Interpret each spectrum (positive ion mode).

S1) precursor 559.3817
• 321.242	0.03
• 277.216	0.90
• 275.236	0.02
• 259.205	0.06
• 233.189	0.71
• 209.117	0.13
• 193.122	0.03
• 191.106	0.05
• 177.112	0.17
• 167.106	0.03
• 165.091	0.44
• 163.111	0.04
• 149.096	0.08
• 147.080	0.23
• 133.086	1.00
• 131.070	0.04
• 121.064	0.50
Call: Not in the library, but it fragments like Nonoxynol-9 (CCCCCCCCCc1ccc(OCCOCCOCCOCCOCCOCCOCCOCCOCCO)cc1) offset by -58.0419 = -C3H6O. So [M+H]+ of C30H54O9. The formula is firmer than the structure. RT = 863 s.
Annotated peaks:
- 121.064: C8H9O+
- 133.086: C6H13O3+
- 147.080: C10H11O+
- 165.091: C10H13O2+
- 177.112: C8H17O4+
- 209.117: C12H17O3+
- 233.189: C16H25O+
- 277.216: C18H29O2+

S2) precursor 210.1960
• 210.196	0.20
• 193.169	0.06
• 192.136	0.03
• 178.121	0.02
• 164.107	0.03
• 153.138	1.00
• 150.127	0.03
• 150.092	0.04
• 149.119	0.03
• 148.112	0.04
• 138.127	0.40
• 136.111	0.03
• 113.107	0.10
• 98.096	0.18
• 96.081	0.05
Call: C12H24N3+; most likely C12H23N3 as [M+H]+. No structure assigned. RT = 868 s.
Annotated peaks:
- 96.081: C6H10N+
- 98.096: C6H12N+
- 113.107: C6H13N2+
- 138.127: C9H16N+
- 153.138: C9H17N2+
- 193.169: C12H21N2+
- 210.196: C12H24N3+ (precursor)

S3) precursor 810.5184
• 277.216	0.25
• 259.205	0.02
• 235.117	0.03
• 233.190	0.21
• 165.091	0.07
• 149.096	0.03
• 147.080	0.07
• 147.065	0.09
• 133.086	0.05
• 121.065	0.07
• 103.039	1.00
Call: C40H76NO15+; most likely C40H72O15 as [M+NH4]+. No structure assigned. RT = 895 s.
Structure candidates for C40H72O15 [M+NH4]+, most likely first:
- 25% CCCCCCCCc1ccc(OCCOCCOCCOCCOCCOCCOCCOCCOCCOCCOCCOCCOCC(=O)O)cc1
- 13% CC(C)(C)CC(C)(C)c1ccc(OCCOCCOCCOCCOCCOCCOCCOCCOCCOCCOCCOCCOCC(=O)O)cc1 (in silico)
- 62% other
Annotated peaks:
- 103.039: C4H7O3+
- 121.065: C8H9O+
- 133.086: C6H13O3+
- 147.065: C6H11O4+
- 147.080: C10H11O+
- 165.091: C10H13O2+
- 233.190: C16H25O+
- 277.216: C18H29O2+

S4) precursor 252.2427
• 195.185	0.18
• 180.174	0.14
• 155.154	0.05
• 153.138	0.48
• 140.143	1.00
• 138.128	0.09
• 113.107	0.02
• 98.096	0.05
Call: C15H30N3+; most likely C15H29N3 as [M+H]+. No structure assigned. RT = 896 s.
Annotated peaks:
- 98.096: C6H12N+
- 138.128: C9H16N+
- 140.143: C9H18N+
- 153.138: C9H17N2+
- 155.154: C9H19N2+
- 180.174: C12H22N+
- 195.185: C12H23N2+

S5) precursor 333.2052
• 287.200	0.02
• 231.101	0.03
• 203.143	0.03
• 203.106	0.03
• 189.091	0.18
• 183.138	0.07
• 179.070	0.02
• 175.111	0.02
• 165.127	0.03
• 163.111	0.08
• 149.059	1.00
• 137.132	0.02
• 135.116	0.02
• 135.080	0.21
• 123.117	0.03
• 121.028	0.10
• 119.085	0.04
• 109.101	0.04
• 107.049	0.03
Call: C20H29O4+; most likely C20H28O4 as [M+H]+. No structure assigned. RT = 898 s.
Annotated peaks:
- 121.028: C7H5O2+
- 135.080: C9H11O+
- 149.059: C9H9O2+
- 163.111: C11H15O+
- 183.138: C11H19O2+
- 189.091: C12H13O2+

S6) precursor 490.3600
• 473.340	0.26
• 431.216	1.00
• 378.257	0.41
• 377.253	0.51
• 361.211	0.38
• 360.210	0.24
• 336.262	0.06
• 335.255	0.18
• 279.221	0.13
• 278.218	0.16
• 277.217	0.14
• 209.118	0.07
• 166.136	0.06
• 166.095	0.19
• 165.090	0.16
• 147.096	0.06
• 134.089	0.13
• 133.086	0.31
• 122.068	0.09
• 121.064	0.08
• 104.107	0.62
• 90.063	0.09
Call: Not annotated. RT = 908 s

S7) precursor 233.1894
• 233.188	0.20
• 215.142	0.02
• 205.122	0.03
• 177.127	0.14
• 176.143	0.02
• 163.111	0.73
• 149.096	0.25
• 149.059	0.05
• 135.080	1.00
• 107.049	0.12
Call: Composition C16H25O+; not identified further. RT = 920 s.
Structure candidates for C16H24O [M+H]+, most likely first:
- 6% 6-ethoxy-1,1,4,4-tetramethyl-2,3-dihydronaphthalene, CCOc1ccc2c(c1)C(C)(C)CCC2(C)C
- 5% 3-ethyl-5,5,8,8-tetramethyl-6,7-dihydronaphthalen-2-ol, CCc1cc2c(cc1O)C(C)(C)CCC2(C)C
- 89% other
Annotated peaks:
- 107.049: C7H7O+
- 135.080: C9H11O+
- 149.096: C10H13O+
- 163.111: C11H15O+
- 177.127: C12H17O+
- 233.188: C16H25O+ (precursor)

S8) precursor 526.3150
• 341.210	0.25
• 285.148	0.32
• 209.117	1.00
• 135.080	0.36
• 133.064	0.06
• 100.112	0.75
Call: Composition C31H44NO6+; not identified further. RT = 928 s.
Annotated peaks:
- 133.064: C9H9O+
- 135.080: C9H11O+
- 209.117: C12H17O3+
- 285.148: C18H21O3+
- 341.210: C22H29O3+

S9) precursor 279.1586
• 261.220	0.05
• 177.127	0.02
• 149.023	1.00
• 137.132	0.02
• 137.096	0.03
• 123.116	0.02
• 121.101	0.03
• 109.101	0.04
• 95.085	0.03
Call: Formula C16H22O4, ion [M+H]+. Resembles Dibutyl phthalate (CCCCOC(=O)c1ccccc1C(=O)OCCCC) but not peak for peak; possibly an isomer. RT = 939 s.
Annotated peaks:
- 95.085: C7H11+
- 109.101: C8H13+
- 121.101: C9H13+
- 123.116: C9H15+
- 137.096: C9H13O+
- 137.132: C10H17+
- 149.023: C8H5O3+

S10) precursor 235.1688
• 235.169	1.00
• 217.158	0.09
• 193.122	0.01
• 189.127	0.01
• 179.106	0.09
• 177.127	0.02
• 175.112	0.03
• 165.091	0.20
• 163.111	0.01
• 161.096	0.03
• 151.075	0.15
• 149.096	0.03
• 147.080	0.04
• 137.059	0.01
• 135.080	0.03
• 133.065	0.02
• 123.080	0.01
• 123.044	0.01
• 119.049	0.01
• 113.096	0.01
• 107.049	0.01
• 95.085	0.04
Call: C15H23O2+; most likely C15H22O2 as [M+H]+. No structure assigned. RT = 940 s.
Annotated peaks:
- 95.085: C7H11+
- 133.065: C9H9O+
- 135.080: C9H11O+
- 137.059: C8H9O2+
- 147.080: C10H11O+
- 149.096: C10H13O+
- 151.075: C9H11O2+
- 161.096: C11H13O+
- 163.111: C11H15O+
- 165.091: C10H13O2+
- 175.112: C12H15O+
- 177.127: C12H17O+
- 179.106: C11H15O2+
- 189.127: C13H17O+
- 193.122: C12H17O2+
- 217.158: C15H21O+
- 235.169: C15H23O2+ (precursor)

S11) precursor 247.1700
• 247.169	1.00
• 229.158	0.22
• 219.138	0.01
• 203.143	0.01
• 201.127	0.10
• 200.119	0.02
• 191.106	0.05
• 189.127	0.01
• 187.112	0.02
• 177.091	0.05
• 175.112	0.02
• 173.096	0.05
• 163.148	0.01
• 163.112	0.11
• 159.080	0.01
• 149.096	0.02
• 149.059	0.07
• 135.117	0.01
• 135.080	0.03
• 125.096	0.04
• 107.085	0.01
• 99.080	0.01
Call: C16H23O2+; most likely C16H22O2 as [M+H]+. No structure assigned. RT = 943 s.
Annotated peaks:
- 99.080: C6H11O+
- 107.085: C8H11+
- 125.096: C8H13O+
- 135.080: C9H11O+
- 149.059: C9H9O2+
- 149.096: C10H13O+
- 159.080: C11H11O+
- 163.112: C11H15O+
- 173.096: C12H13O+
- 175.112: C12H15O+
- 177.091: C11H13O2+
- 187.112: C13H15O+
- 189.127: C13H17O+
- 191.106: C12H15O2+
- 200.119: C14H16O+•
- 201.127: C14H17O+
- 203.143: C14H19O+
- 219.138: C14H19O2+
- 229.158: C16H21O+
- 247.169: C16H23O2+ (precursor)

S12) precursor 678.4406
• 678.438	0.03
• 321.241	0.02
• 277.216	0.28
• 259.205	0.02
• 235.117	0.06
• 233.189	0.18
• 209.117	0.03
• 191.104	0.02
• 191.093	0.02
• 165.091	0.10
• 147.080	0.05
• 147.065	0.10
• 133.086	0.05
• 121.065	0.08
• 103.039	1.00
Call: C34H64NO12+; most likely C34H60O12 as [M+NH4]+. No structure assigned. RT = 944 s.
Structure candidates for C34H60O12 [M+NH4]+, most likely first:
- 14% CC(C)(C)CC(C)(C)c1ccc(OCCOCCOCCOCCOCCOCCOCCOCCOCCOCC(=O)O)cc1 (in silico)
- 14% CCCCCCCCc1ccc(OCCOCCOCCOCCOCCOCCOCCOCCOCCOCC(=O)O)cc1
- 72% other
Annotated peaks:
- 103.039: C4H7O3+
- 121.065: C8H9O+
- 133.086: C6H13O3+
- 147.065: C6H11O4+
- 147.080: C10H11O+
- 165.091: C10H13O2+
- 233.189: C16H25O+
- 235.117: C10H19O6+
- 277.216: C18H29O2+
- 678.438: C34H64NO12+ (precursor)

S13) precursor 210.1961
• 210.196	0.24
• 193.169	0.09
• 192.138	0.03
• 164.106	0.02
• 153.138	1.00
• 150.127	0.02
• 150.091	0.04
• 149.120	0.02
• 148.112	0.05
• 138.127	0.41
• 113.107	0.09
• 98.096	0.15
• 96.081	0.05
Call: C12H24N3+; most likely C12H23N3 as [M+H]+. No structure assigned. RT = 945 s.
Annotated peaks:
- 96.081: C6H10N+
- 98.096: C6H12N+
- 113.107: C6H13N2+
- 138.127: C9H16N+
- 153.138: C9H17N2+
- 193.169: C12H21N2+
- 210.196: C12H24N3+ (precursor)

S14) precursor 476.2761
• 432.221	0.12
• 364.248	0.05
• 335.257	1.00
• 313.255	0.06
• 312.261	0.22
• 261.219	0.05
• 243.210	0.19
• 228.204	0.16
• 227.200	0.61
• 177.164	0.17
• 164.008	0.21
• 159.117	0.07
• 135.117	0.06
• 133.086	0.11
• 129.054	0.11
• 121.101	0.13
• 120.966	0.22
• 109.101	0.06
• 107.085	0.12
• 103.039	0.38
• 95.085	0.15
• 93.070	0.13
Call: [M+H]+ of LPE 18:3, C23H42NO7P (rule-based lipid annotation). RT = 948 s.
Annotated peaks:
- 93.070: C7H9+
- 95.085: C7H11+
- 103.039: C4H7O3+
- 107.085: C8H11+
- 109.101: C8H13+
- 121.101: C9H13+
- 129.054: C6H9O3+
- 133.086: C6H13O3+
- 135.117: C10H15+
- 159.117: C12H15+
- 177.164: C13H21+
- 227.200: C14H27O2+
- 243.210: C18H27+
- 335.257: C21H35O3+
- 364.248: C21H34NO4+

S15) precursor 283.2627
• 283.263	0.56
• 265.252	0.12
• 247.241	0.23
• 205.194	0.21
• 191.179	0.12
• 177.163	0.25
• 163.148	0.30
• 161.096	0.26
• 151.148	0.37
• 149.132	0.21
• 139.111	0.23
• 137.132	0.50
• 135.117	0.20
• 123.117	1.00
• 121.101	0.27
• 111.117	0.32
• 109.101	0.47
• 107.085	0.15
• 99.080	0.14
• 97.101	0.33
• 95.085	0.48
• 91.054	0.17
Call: C18H35O2+; most likely C18H34O2 as [M+H]+. No structure assigned. RT = 954 s.
Annotated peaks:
- 91.054: C7H7+
- 95.085: C7H11+
- 97.101: C7H13+
- 99.080: C6H11O+
- 107.085: C8H11+
- 109.101: C8H13+
- 111.117: C8H15+
- 121.101: C9H13+
- 123.117: C9H15+
- 135.117: C10H15+
- 137.132: C10H17+
- 139.111: C9H15O+
- 149.132: C11H17+
- 151.148: C11H19+
- 205.194: C15H25+
- 247.241: C18H31+
- 265.252: C18H33O+
- 283.263: C18H35O2+ (precursor)

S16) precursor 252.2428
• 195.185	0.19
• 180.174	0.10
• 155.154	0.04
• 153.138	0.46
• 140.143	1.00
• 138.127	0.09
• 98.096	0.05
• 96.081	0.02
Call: C15H30N3+; most likely C15H29N3 as [M+H]+. No structure assigned. RT = 957 s.
Annotated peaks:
- 98.096: C6H12N+
- 138.127: C9H16N+
- 140.143: C9H18N+
- 153.138: C9H17N2+
- 155.154: C9H19N2+
- 180.174: C12H22N+
- 195.185: C12H23N2+

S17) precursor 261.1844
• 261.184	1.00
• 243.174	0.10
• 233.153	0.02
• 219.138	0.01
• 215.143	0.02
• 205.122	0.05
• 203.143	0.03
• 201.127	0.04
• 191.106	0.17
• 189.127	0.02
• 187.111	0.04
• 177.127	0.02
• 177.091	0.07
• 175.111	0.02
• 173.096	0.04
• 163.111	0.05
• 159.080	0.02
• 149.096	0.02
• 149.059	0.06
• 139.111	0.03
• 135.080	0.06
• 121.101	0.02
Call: C17H25O2+; most likely C17H24O2 as [M+H]+. No structure assigned. RT = 957 s.
Annotated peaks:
- 121.101: C9H13+
- 135.080: C9H11O+
- 139.111: C9H15O+
- 149.059: C9H9O2+
- 149.096: C10H13O+
- 159.080: C11H11O+
- 163.111: C11H15O+
- 173.096: C12H13O+
- 175.111: C12H15O+
- 177.091: C11H13O2+
- 177.127: C12H17O+
- 187.111: C13H15O+
- 189.127: C13H17O+
- 191.106: C12H15O2+
- 201.127: C14H17O+
- 203.143: C14H19O+
- 205.122: C13H17O2+
- 215.143: C15H19O+
- 219.138: C14H19O2+
- 233.153: C15H21O2+
- 243.174: C17H23O+
- 261.184: C17H25O2+ (precursor)

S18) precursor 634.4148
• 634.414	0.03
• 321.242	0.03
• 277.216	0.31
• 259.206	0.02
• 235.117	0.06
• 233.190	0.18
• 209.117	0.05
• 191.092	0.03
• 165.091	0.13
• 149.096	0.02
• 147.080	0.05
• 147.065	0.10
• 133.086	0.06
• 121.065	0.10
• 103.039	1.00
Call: C32H60NO11+; most likely C32H56O11 as [M+NH4]+. No structure assigned. RT = 961 s.
Structure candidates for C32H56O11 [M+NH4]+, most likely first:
- 16% CC(C)(C)CC(C)(C)c1ccc(OCCOCCOCCOCCOCCOCCOCCOCCOCC(=O)O)cc1 (in silico)
- 7% CCCCCCCCc1ccc(OCCOCCOCCOCCOCCOCCOCCOCCOCC(=O)O)cc1
- 4% CCCCCCCCc1ccccc1OCCOCCOCCOCCOCCOCCOCCOCCOCC(=O)O
- 73% other
Annotated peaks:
- 103.039: C4H7O3+
- 121.065: C8H9O+
- 133.086: C6H13O3+
- 147.065: C6H11O4+
- 147.080: C10H11O+
- 165.091: C10H13O2+
- 209.117: C12H17O3+
- 233.190: C16H25O+
- 235.117: C10H19O6+
- 277.216: C18H29O2+
- 634.414: C32H60NO11+ (precursor)

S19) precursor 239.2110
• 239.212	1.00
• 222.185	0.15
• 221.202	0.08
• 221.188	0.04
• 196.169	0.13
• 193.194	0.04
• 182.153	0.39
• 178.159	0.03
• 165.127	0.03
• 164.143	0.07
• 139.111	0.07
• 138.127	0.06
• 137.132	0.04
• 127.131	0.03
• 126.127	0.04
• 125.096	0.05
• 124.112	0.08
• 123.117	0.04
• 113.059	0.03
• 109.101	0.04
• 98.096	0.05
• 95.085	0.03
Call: Composition C14H27N2O+; not identified further. RT = 972 s.
Annotated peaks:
- 95.085: C7H11+
- 98.096: C6H12N+
- 109.101: C8H13+
- 123.117: C9H15+
- 124.112: C8H14N+
- 125.096: C8H13O+
- 126.127: C8H16N+
- 137.132: C10H17+
- 138.127: C9H16N+
- 139.111: C9H15O+
- 164.143: C11H18N+
- 165.127: C11H17O+
- 178.159: C12H20N+
- 182.153: C11H20NO+
- 196.169: C12H22NO+
- 221.202: C14H25N2+
- 222.185: C14H24NO+
- 239.212: C14H27N2O+ (precursor)

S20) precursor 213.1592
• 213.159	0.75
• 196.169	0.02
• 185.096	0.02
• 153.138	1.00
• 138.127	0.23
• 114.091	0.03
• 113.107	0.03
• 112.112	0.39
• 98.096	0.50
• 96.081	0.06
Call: C11H21N2O2+; most likely C11H20N2O2 as [M+H]+. No structure assigned. RT = 978 s.
Annotated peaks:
- 96.081: C6H10N+
- 98.096: C6H12N+
- 112.112: C7H14N+
- 138.127: C9H16N+
- 153.138: C9H17N2+
- 213.159: C11H21N2O2+ (precursor)

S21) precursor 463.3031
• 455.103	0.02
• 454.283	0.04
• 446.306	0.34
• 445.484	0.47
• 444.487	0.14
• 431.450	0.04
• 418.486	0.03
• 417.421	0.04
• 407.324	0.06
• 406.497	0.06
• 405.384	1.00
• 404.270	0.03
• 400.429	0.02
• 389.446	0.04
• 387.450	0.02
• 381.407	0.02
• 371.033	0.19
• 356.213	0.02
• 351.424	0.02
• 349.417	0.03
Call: No annotation. RT = 997 s

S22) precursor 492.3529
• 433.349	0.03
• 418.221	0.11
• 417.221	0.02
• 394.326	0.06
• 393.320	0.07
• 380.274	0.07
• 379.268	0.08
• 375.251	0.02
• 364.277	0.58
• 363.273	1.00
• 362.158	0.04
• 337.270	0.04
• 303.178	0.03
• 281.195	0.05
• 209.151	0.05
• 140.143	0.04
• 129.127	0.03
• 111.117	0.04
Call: No confident match or formula. RT = 1001 s

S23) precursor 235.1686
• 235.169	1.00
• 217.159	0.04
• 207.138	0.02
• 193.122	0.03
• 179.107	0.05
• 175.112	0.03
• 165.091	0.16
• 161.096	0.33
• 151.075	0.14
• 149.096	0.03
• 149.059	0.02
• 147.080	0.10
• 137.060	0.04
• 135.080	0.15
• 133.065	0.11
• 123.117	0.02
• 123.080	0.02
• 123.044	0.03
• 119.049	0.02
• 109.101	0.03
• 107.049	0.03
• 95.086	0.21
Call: C15H23O2+; most likely C15H22O2 as [M+H]+. No structure assigned. RT = 1003 s.
Annotated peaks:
- 95.086: C7H11+
- 107.049: C7H7O+
- 109.101: C8H13+
- 119.049: C8H7O+
- 123.044: C7H7O2+
- 123.080: C8H11O+
- 123.117: C9H15+
- 133.065: C9H9O+
- 135.080: C9H11O+
- 137.060: C8H9O2+
- 147.080: C10H11O+
- 149.059: C9H9O2+
- 149.096: C10H13O+
- 151.075: C9H11O2+
- 161.096: C11H13O+
- 165.091: C10H13O2+
- 175.112: C12H15O+
- 179.107: C11H15O2+
- 193.122: C12H17O2+
- 207.138: C13H19O2+
- 217.159: C15H21O+
- 235.169: C15H23O2+ (precursor)

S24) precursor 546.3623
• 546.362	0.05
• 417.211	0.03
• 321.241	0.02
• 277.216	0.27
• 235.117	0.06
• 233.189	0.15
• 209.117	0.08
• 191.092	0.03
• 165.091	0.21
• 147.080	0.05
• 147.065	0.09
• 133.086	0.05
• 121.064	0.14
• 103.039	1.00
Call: C28H52NO9+; most likely C28H48O9 as [M+NH4]+. No structure assigned. RT = 1006 s.
Structure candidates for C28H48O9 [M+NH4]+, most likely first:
- 21% CC(C)(C)CC(C)(C)c1ccc(OCCOCCOCCOCCOCCOCCOCC(=O)O)cc1 (in silico)
- 79% other
Annotated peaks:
- 103.039: C4H7O3+
- 121.064: C8H9O+
- 133.086: C6H13O3+
- 147.065: C6H11O4+
- 147.080: C10H11O+
- 165.091: C10H13O2+
- 209.117: C12H17O3+
- 233.189: C16H25O+
- 235.117: C10H19O6+
- 277.216: C18H29O2+
- 546.362: C28H52NO9+ (precursor)

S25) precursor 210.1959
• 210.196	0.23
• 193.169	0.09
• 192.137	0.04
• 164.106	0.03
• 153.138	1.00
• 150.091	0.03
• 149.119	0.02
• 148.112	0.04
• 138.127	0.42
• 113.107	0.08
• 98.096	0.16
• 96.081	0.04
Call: C12H24N3+; most likely C12H23N3 as [M+H]+. No structure assigned. RT = 1007 s.
Annotated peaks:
- 98.096: C6H12N+
- 113.107: C6H13N2+
- 138.127: C9H16N+
- 153.138: C9H17N2+
- 193.169: C12H21N2+
- 210.196: C12H24N3+ (precursor)

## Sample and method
Organism or sample type: Homo sapiens
Mass spectrometer: LTQ Orbitrap Velos
This injection: method: lipidomics LC-MS/MS positive mode, HSS T3 column, LTQ Orbitrap Velos; material: primary human airway epithelial cells; time: 12 h; treatment: icMERS-CoV infection
Dataset: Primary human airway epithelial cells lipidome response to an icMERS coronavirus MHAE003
